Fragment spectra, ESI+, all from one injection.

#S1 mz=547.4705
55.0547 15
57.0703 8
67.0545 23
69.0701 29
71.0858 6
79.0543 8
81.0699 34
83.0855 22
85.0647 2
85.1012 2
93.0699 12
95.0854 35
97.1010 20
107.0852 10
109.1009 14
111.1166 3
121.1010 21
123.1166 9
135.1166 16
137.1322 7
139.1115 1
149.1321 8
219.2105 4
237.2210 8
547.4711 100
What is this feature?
Ion formula C35H63O4+; adduct and structure open. Estimated probability 0.99. Eluted at 10.3 min.
Assigned peaks: 547.4711 precursor; 237.2210 C16H29O+; 219.2105 C16H27+; 149.1321 C11H17+; 139.1115 C9H15O+; 137.1322 C10H17+; 135.1166 C10H15+; 123.1166 C9H15+; 121.1010 C9H13+; 111.1166 C8H15+; 109.1009 C8H13+; 107.0852 C8H11+; 97.1010 C7H13+; 95.0854 C7H11+; 93.0699 C7H9+; 85.1012 C6H13+; 85.0647 C5H9O+; 83.0855 C6H11+; 81.0699 C6H9+; 79.0543 C6H7+; 71.0858 C5H11+; 69.0701 C5H9+; 67.0545 C5H7+; 57.0703 C4H9+; 55.0547 C4H7+

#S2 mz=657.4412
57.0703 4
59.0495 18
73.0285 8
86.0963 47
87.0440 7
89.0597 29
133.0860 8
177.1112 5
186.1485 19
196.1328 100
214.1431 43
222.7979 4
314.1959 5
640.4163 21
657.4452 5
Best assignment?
Enniatin B, CC(C)C1OC(=O)C(C(C)C)N(C)C(=O)C(C(C)C)OC(=O)C(C(C)C)N(C)C(=O)C(C(C)C)OC(=O)C(C(C)C)N(C)C1=O or a close isomer (C33H57N3O9, [M+NH4]+). Estimated probability 0.99. Eluted at 9.8 min.
Assigned peaks: 657.4452 precursor; 640.4163 C33H58N3O9+ loss of NH3; 314.1959 C16H28NO5+; 214.1431 C11H20NO3+; 196.1328 C11H18NO2+; 186.1485 C10H20NO2+; 87.0440 C4H7O2+; 86.0963 C5H12N+; 73.0285 C3H5O2+; 59.0495 C3H7O+; 57.0703 C4H9+
Ranked candidates for C33H57N3O9 [M+NH4]+: Enniatin B, CC(C)C1OC(=O)C(C(C)C)N(C)C(=O)C(C(C)C)OC(=O)C(C(C)C)N(C)C(=O)C(C(C)C)OC(=O)C(C(C)C)N(C)C1=O, p=35%; other, p=65%

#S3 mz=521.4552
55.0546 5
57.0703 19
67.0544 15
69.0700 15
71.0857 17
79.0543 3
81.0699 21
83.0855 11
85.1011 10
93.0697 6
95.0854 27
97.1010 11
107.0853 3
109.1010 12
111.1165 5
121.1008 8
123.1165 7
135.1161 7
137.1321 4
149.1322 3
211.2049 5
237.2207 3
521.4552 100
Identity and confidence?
Ion C33H61O4+, likely [M+H-H2O]+ of C33H62O5; structure open. Estimated probability 0.93. Eluted at 10.2 min.
Assigned peaks: 521.4552 precursor; 237.2207 C16H29O+; 211.2049 C14H27O+; 149.1322 C11H17+; 137.1321 C10H17+; 135.1161 C10H15+; 123.1165 C9H15+; 121.1008 C9H13+; 111.1165 C8H15+; 109.1010 C8H13+; 107.0853 C8H11+; 97.1010 C7H13+; 95.0854 C7H11+; 93.0697 C7H9+; 85.1011 C6H13+; 83.0855 C6H11+; 81.0699 C6H9+; 79.0543 C6H7+; 71.0857 C5H11+; 69.0700 C5H9+; 67.0544 C5H7+; 57.0703 C4H9+; 55.0546 C4H7+

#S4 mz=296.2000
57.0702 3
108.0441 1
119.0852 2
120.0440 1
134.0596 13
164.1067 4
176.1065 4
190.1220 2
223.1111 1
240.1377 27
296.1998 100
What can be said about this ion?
Ion formula C20H26NO+; adduct and structure open. Estimated probability 1.00. Eluted at 9.9 min.
Assigned peaks: 296.1998 precursor; 240.1377 C16H18NO+ loss of C4H8; 223.1111 C16H15O+ loss of C4H11N; 190.1220 C12H16NO+; 176.1065 C11H14NO+; 164.1067 C10H14NO+; 134.0596 C8H8NO+; 120.0440 C7H6NO+; 119.0852 C9H11+; 108.0441 C6H6NO+; 57.0702 C4H9+

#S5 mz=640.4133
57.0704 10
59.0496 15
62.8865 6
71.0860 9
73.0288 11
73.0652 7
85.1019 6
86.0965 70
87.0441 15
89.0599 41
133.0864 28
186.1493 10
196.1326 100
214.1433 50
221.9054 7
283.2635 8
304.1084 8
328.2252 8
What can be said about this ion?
[M+H]+ of C33H57N3O9: Enniatin B, CC(C)C1OC(=O)C(C(C)C)N(C)C(=O)C(C(C)C)OC(=O)C(C(C)C)N(C)C(=O)C(C(C)C)OC(=O)C(C(C)C)N(C)C1=O. Estimated probability 0.90. Eluted at 9.8 min.
Assigned peaks: 304.1084 C18H14N3O2+; 283.2635 C18H35O2+; 214.1433 C11H20NO3+; 196.1326 C11H18NO2+; 186.1493 C10H20NO2+; 87.0441 C4H7O2+; 86.0965 C5H12N+; 85.1019 C6H13+; 73.0652 C4H9O+; 73.0288 C3H5O2+; 71.0860 C5H11+; 59.0496 C3H7O+; 57.0704 C4H9+
Ranked candidates for C33H57N3O9 [M+H]+: Enniatin B, CC(C)C1OC(=O)C(C(C)C)N(C)C(=O)C(C(C)C)OC(=O)C(C(C)C)N(C)C(=O)C(C(C)C)OC(=O)C(C(C)C)N(C)C1=O, p=90%; other, p=10%

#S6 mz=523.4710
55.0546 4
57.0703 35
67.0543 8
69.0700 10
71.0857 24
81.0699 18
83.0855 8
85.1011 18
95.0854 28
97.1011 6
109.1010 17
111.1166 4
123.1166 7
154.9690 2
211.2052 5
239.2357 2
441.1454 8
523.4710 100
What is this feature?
Ion C33H63O4+, likely [M+H-H2O]+ of C33H64O5; structure open. Estimated probability 0.94. Eluted at 9.8 min.
Assigned peaks: 523.4710 precursor; 239.2357 C16H31O+; 211.2052 C14H27O+; 123.1166 C9H15+; 111.1166 C8H15+; 109.1010 C8H13+; 97.1011 C7H13+; 95.0854 C7H11+; 85.1011 C6H13+; 83.0855 C6H11+; 81.0699 C6H9+; 71.0857 C5H11+; 69.0700 C5H9+; 67.0543 C5H7+; 57.0703 C4H9+; 55.0546 C4H7+

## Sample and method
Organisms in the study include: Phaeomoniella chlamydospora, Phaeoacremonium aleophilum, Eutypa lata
Acquired on: Q Exactive
Study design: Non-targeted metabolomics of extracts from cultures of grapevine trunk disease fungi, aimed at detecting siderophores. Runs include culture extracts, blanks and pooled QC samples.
Sample metadata: material: fungal culture extract
Project: Fungal Siderophores
Keywords: Wine, Fungus, Siderophore
Repository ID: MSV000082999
